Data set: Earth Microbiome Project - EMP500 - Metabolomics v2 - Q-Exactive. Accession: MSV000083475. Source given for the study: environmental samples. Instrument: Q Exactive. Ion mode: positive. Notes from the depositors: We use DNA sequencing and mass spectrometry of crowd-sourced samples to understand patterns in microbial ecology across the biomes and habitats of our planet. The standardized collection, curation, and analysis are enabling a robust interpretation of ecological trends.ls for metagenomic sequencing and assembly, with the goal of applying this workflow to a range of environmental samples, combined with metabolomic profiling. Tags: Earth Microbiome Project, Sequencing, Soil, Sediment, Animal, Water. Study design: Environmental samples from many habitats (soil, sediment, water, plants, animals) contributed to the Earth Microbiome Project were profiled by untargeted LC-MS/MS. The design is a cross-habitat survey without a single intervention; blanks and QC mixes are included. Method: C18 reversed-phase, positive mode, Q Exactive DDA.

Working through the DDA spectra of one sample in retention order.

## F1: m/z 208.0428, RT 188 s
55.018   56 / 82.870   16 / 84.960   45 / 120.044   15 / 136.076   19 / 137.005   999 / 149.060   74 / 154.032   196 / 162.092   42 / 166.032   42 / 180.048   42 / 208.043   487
Tentative composition C10H10NO2S+. Confidence 0.63.
Assigned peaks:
208.043 precursor
180.048 C9H10NOS+
166.032 C8H8NOS+
154.032 C7H8NOS+
149.060 C9H9O2+
137.005 C7H5OS+
55.018 C3H3O+

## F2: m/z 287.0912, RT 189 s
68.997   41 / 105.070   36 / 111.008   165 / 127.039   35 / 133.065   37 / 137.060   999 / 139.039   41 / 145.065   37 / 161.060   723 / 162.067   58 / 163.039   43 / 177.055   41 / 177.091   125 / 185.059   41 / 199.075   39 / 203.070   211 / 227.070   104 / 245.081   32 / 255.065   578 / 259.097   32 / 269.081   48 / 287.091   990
The ion is C16H15O5+. Confidence 0.99.
Assigned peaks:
287.091 precursor
269.081 C16H13O4+
255.065 C15H11O4+
227.070 C14H11O3+
203.070 C12H11O3+
185.059 C12H9O2+
177.055 C10H9O3+
163.039 C9H7O3+
161.060 C10H9O2+
139.039 C7H7O3+
137.060 C8H9O2+
111.008 C5H3O3+
68.997 C3HO2+

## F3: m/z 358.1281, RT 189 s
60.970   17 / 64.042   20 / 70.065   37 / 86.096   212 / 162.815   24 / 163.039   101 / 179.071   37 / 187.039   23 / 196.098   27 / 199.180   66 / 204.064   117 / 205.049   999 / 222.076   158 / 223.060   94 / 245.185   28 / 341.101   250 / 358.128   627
Tentative composition C19H20NO6+. Confidence 0.71.
Assigned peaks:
358.128 precursor
341.101 C19H17O6+
223.060 C11H11O5+
222.076 C11H12NO4+
205.049 C11H9O4+
163.039 C9H7O3+
86.096 C5H12N+

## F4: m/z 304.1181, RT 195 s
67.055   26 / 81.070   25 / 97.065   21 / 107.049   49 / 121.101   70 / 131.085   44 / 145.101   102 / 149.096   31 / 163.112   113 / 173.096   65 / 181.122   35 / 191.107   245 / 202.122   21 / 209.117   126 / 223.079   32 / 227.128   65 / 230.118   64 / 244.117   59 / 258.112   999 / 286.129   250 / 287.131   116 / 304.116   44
Tentative composition C16H18NO5+. Confidence 0.80.
Assigned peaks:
304.116 precursor
258.112 C15H16NO3+
230.118 C14H16NO2+
191.107 C12H15O2+
173.096 C12H13O+
163.112 C11H15O+
145.101 C11H13+
131.085 C10H11+
121.101 C9H13+
107.049 C7H7O+

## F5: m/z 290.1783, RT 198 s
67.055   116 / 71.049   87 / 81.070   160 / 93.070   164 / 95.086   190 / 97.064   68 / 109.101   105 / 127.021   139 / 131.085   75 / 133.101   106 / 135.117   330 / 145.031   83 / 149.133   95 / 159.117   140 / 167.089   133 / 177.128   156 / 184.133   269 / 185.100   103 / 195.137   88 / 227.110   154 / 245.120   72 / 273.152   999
The ion is C14H28NO3S+. Confidence 0.98.
Assigned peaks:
273.152 C14H25O3S+
245.120 C12H21O3S+
227.110 C12H19O2S+
195.137 C12H19O2+
185.100 C10H17OS+
184.133 C10H18NO2+
177.128 C12H17O+
159.117 C12H15+
149.133 C11H17+
145.031 C6H9O2S+
135.117 C10H15+
133.101 C10H13+
131.085 C10H11+
127.021 C6H7OS+
109.101 C8H13+
97.064 C6H9O+
95.086 C7H11+
93.070 C7H9+
81.070 C6H9+
71.049 C4H7O+
67.055 C5H7+

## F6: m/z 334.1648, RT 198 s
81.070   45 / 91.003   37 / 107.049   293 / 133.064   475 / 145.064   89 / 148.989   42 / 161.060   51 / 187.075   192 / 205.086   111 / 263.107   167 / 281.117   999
The ion is C18H24NO5+. Confidence 1.00.
Assigned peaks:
281.117 C18H17O3+
263.107 C18H15O2+
205.086 C12H13O3+
187.075 C12H11O2+
161.060 C10H9O2+
145.064 C10H9O+
133.064 C9H9O+
107.049 C7H7O+
81.070 C6H9+

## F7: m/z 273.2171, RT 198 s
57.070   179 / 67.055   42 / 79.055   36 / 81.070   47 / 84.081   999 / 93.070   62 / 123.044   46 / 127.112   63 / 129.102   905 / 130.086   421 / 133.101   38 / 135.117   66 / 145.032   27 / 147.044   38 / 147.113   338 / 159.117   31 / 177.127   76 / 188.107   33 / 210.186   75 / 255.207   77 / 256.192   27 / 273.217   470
[M+H]+, C14H28N2O3, CCCCCCCC(=O)NC(CCCCN)C(=O)O, Lys-C8:0 [level 2] A positional isomer or stereoisomer could give the same spectrum.
Assigned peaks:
273.217 precursor
256.192 C14H26NO3+
255.207 C14H27N2O2+
210.186 C13H24NO+
147.113 C6H15N2O2+ (*NC(CCCCN)C(=O)O)
130.086 C6H12NO2+ (*C(CCCCN)C(=O)O)
129.102 C6H13N2O+
127.112 C8H15O+ (*C(=O)CCCCCCC)
84.081 C5H10N+
67.055 C5H7+
57.070 C4H9+ (*CCCC)

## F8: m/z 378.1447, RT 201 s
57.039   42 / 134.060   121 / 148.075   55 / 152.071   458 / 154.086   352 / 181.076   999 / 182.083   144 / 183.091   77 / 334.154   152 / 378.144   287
The ion is C21H20N3O4+. Confidence 0.98.
Assigned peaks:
378.144 precursor
334.154 C20H20N3O2+
183.091 C12H11N2+
182.083 C12H10N2+•
181.076 C12H9N2+
154.086 C8H12NO2+
152.071 C8H10NO2+
148.075 C9H10NO+
134.060 C8H8NO+

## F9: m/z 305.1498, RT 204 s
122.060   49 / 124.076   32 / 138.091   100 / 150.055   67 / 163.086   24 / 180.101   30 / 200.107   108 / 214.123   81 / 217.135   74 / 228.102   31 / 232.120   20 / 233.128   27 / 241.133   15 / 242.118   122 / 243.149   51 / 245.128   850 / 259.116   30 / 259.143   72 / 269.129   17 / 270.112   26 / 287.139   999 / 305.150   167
Likely formula C16H20N2O4 ([M+H]+, ion C16H21N2O4+). Confidence 0.98.
Assigned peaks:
305.150 precursor
287.139 C16H19N2O3+
259.143 C15H19N2O2+
245.128 C14H17N2O2+
243.149 C15H19N2O+
242.118 C15H16NO2+
214.123 C14H16NO+
200.107 C13H14NO+
150.055 C8H8NO2+
138.091 C8H12NO+
122.060 C7H8NO+
Chance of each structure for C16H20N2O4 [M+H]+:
CCC1=C(C=C2NC(=O)C(CCC(=O)O)=C2C)NC(=O)C1C 0.15
CCC1C(=O)NC(C=C2NC(=O)C(CCC(=O)O)=C2C)=C1C 0.14
not listed 0.71

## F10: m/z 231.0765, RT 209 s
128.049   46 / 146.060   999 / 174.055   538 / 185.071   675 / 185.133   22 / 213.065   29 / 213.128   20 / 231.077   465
Likely formula C12H10N2O3 ([M+H]+, ion C12H11N2O3+). Confidence 1.00.
Assigned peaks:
231.077 precursor
185.071 C11H9N2O+
174.055 C10H8NO2+
146.060 C9H8NO+
128.049 C9H6N+
Chance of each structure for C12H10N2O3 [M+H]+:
2-(quinoline-2-carbonylamino)acetic acid, O=C(O)CNC(=O)c1ccc2ccccc2n1 0.45
2-(isoquinoline-1-carbonylamino)acetic acid, O=C(O)CNC(=O)c1nccc2ccccc12 (in silico) 0.08
not listed 0.47

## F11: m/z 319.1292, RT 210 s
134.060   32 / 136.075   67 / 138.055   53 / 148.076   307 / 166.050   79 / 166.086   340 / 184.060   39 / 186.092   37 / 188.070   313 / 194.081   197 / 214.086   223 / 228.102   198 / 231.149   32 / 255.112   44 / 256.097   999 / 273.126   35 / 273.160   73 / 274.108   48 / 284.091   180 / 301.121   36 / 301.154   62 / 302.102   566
The ion is C16H19N2O5+. Confidence 0.98.
Assigned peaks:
302.102 C16H16NO5+
284.091 C16H14NO4+
274.108 C15H16NO4+
256.097 C15H14NO3+
255.112 C15H15N2O2+
228.102 C14H14NO2+
214.086 C13H12NO2+
194.081 C10H12NO3+
188.070 C11H10NO2+
166.086 C9H12NO2+
166.050 C8H8NO3+
148.076 C9H10NO+
138.055 C7H8NO2+
136.075 C8H10NO+

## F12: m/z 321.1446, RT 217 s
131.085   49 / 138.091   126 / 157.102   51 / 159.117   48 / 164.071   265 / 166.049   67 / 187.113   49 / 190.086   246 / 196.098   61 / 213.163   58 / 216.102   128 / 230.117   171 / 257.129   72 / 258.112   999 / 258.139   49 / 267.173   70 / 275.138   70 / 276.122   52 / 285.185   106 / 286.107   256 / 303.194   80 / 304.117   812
The ion is C16H21N2O5+. Confidence 1.00.
Assigned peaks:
304.117 C16H18NO5+
286.107 C16H16NO4+
276.122 C15H18NO4+
275.138 C15H19N2O3+
258.112 C15H16NO3+
257.129 C15H17N2O2+
230.117 C14H16NO2+
216.102 C13H14NO2+
190.086 C11H12NO2+
187.113 C13H15O+
166.049 C8H8NO3+
164.071 C9H10NO2+
159.117 C12H15+
157.102 C12H13+
138.091 C8H12NO+
131.085 C10H11+

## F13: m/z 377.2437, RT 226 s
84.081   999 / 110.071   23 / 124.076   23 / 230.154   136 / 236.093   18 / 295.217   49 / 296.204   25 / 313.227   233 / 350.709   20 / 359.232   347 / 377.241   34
Tentative composition C21H33N2O4+. Confidence 0.76.
Assigned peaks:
377.241 precursor
359.232 C21H31N2O3+
313.227 C20H29N2O+
295.217 C20H27N2+
230.154 C15H20NO+
84.081 C5H10N+

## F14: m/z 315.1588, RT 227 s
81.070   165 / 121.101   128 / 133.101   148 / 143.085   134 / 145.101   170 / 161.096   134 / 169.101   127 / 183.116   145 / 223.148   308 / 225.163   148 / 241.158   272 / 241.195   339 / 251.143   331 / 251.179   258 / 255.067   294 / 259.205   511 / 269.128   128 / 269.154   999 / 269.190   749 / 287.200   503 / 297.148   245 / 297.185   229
The ion is C19H23O4+. Likely class: Prenol lipids. Confidence 0.99.
Assigned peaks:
297.148 C19H21O3+
269.154 C18H21O2+
251.143 C18H19O+
241.158 C17H21O+
225.163 C17H21+
223.148 C17H19+
183.116 C14H15+
169.101 C13H13+
161.096 C11H13O+
145.101 C11H13+
143.085 C11H11+
133.101 C10H13+
121.101 C9H13+
81.070 C6H9+
Chance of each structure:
Gibberellin A4, C=C1CC23CC1CCC2C12CCC(O)C(C)(C(=O)O1)C2C3C(=O)O as [M+H-H2O]+ 0.08
2,3-Didehydro-gibberellin A9, C=C1CC23CC1CCC2C12CC=CC(C)(C(=O)O1)C2C3C(=O)O as [M+H]+ 0.04
not listed 0.88

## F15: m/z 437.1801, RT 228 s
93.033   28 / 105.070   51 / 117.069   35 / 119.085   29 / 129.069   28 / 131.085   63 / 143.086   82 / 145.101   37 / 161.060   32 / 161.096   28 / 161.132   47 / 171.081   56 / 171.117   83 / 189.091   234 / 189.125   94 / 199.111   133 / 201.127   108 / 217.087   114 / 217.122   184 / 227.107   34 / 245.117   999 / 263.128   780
Likely formula C22H28O9 ([M+H]+, ion C22H29O9+). Confidence 0.77.
Assigned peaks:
263.128 C15H19O4+
245.117 C15H17O3+
217.122 C14H17O2+
201.127 C14H17O+
199.111 C14H15O+
189.091 C12H13O2+
171.117 C13H15+
171.081 C12H11O+
161.132 C12H17+
143.086 C11H11+
131.085 C10H11+
105.070 C8H9+

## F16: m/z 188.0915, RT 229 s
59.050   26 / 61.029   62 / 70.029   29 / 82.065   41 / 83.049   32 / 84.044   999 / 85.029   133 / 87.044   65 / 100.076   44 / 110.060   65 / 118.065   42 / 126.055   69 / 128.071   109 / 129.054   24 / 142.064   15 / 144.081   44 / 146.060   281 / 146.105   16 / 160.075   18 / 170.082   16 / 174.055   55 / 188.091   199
The ion is C8H14NO4+. Confidence 1.00.
Assigned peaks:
188.091 precursor
128.071 C6H10NO2+
126.055 C6H8NO2+
110.060 C6H8NO+
100.076 C5H10NO+
87.044 C4H7O2+
85.029 C4H5O2+
84.044 C4H6NO+
82.065 C5H8N+
61.029 C2H5O2+
Chance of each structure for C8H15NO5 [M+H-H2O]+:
2-(Acetylamino)-2,6-Dideoxy-Alpha-Galactopyranose, CC(=O)NC1C(O)OC(C)C(O)C1O 0.44
N-(3,4,5-trihydroxy-6-methyloxan-2-yl)acetamide, CC(=O)NC1OC(C)C(O)C(O)C1O 0.05
not listed 0.51

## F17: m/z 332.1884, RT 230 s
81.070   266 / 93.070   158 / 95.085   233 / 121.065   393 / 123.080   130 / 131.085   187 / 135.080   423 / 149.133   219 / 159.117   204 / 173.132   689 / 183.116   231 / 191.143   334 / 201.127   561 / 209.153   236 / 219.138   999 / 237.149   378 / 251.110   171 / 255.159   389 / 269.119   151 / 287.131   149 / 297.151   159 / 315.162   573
The ion is C16H30NO4S+. Confidence 0.90.
Assigned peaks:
315.162 C16H27O4S+
297.151 C16H25O3S+
287.131 C14H23O4S+
255.159 C14H23O4+
251.110 C14H19O2S+
237.149 C14H21O3+
219.138 C14H19O2+
209.153 C13H21O2+
201.127 C14H17O+
191.143 C13H19O+
183.116 C14H15+
173.132 C13H17+
159.117 C12H15+
149.133 C11H17+
135.080 C9H11O+
131.085 C10H11+
123.080 C8H11O+
121.065 C8H9O+
95.085 C7H11+
93.070 C7H9+
81.070 C6H9+

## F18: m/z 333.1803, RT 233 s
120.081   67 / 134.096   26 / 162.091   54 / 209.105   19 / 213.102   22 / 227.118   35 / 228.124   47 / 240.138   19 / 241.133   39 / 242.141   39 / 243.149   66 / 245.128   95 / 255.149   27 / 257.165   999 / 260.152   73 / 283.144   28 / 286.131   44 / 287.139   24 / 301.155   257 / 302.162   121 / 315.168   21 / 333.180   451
Likely formula C18H24N2O4 ([M+H]+, ion C18H25N2O4+). Confidence 0.98.
Assigned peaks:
333.180 precursor
302.162 C17H22N2O3+•
301.155 C17H21N2O3+
257.165 C16H21N2O+
245.128 C14H17N2O2+
243.149 C15H19N2O+
162.091 C10H12NO+
120.081 C8H10N+

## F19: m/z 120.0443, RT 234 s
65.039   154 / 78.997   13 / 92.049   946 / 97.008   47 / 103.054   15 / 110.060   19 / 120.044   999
The ion is C7H6NO+. Confidence 1.00.
Assigned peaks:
120.044 precursor
92.049 C6H6N+
65.039 C5H5+

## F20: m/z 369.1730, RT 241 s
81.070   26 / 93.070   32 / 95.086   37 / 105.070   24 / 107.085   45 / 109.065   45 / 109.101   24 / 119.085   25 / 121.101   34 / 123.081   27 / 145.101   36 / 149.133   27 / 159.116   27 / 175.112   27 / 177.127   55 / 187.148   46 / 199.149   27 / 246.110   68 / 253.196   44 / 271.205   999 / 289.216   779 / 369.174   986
Likely formula C19H28O5S ([M+H]+, ion C19H29O5S+). Confidence 0.95.
Assigned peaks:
369.174 precursor
289.216 C19H29O2+
271.205 C19H27O+
187.148 C14H19+
177.127 C12H17O+
109.065 C7H9O+
107.085 C8H11+
Chance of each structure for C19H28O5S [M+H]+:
testosterone sulfate, CC12CCC(=O)C=C1CCC1C2CCC2(C)C(OS(=O)(=O)O)CCC12 0.20
CC12CCC3C(CCC4CC(OS(=O)(=O)O)CCC43C)C1C=CC2=O 0.07
not listed 0.73
